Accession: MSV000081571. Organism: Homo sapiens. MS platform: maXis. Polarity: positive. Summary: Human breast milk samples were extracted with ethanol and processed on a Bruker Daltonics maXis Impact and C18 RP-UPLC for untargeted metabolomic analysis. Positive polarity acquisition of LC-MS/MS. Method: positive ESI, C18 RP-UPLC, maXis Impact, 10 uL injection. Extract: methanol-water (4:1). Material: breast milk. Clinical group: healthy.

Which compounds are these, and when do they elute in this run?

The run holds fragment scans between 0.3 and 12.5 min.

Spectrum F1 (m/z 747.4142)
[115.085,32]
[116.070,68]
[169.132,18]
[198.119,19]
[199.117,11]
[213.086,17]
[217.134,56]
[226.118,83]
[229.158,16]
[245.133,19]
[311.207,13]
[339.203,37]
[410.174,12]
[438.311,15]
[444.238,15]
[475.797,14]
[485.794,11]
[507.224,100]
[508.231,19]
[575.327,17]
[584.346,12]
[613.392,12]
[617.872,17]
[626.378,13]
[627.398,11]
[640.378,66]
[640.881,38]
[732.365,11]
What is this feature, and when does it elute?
Best formula C43H51FN8O3 as [M+H]+; not identified further. It comes off at 254 s.
Annotated peaks: 626.378 = C36H48N7O3+ | 311.207 = C15H27N4O3+ | 116.070 = C5H10NO2+

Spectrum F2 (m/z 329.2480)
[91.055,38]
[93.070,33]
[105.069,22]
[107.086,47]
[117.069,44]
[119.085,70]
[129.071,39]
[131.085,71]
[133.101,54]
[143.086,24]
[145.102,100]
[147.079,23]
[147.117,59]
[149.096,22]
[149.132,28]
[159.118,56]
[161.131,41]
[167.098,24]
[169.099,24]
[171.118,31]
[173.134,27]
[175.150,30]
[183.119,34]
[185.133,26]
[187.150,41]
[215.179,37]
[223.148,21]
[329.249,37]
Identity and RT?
Ion formula C22H33O2+; adduct and structure open. Likely class: Fatty Acyls. It comes off at 475 s.
Annotated peaks: 329.249 = C22H33O2+ (precursor) | 215.179 = C16H23+ | 185.133 = C14H17+ | 149.132 = C11H17+ | 149.096 = C10H13O+ | 147.117 = C11H15+ | 145.102 = C11H13+ | 143.086 = C11H11+ | 133.101 = C10H13+ | 131.085 = C10H11+ | 119.085 = C9H11+ | 117.069 = C9H9+ | 107.086 = C8H11+ | 93.070 = C7H9+

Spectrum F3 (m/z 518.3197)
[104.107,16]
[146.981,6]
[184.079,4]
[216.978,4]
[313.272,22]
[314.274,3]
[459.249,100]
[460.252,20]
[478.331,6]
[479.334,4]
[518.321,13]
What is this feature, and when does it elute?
[M+Na]+ of LPC 16:0, C24H50NO7P. It comes off at 391 s.
Annotated peaks: 518.321 = C24H50NNaO7P+ (precursor) | 478.331 = C24H49NO6P+ | 459.249 = C21H41NaO7P+ | 313.272 = C19H37O3+ | 146.981 = C2H5NaO4P+ | 104.107 = C5H14NO+

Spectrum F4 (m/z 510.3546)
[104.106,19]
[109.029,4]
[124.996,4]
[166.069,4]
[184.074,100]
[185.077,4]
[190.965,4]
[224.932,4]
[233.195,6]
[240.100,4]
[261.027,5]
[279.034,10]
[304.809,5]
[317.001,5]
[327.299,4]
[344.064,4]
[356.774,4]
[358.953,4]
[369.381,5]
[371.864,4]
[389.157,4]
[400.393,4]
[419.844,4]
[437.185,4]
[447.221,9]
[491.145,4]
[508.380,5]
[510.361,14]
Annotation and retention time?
LPC 17:0, C25H52NO7P, [M+H]+; lysophosphatidylcholine by its class-specific fragments. The spectrum gives chain length, not branching or attachment site. It comes off at 411 s.
Annotated peaks: 240.100 = C8H19NO5P+ | 109.029 = C6H5O2+

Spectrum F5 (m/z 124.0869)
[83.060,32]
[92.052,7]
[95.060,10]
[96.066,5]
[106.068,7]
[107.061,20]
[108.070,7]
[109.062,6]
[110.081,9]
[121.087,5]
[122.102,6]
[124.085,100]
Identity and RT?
Ion formula C6H10N3+; adduct and structure open. It comes off at 729 s.
Annotated peaks: 124.085 = C6H10N3+ (precursor) | 107.061 = C6H7N2+ | 95.060 = C5H7N2+ | 83.060 = C4H7N2+

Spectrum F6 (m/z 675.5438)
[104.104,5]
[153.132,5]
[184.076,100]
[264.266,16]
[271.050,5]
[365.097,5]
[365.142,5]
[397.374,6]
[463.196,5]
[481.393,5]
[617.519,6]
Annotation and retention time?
[M+H]+ of SM 32:1;O2, C37H75N2O6P. It comes off at 564 s.
Annotated peaks: 184.076 = C12H10NO+
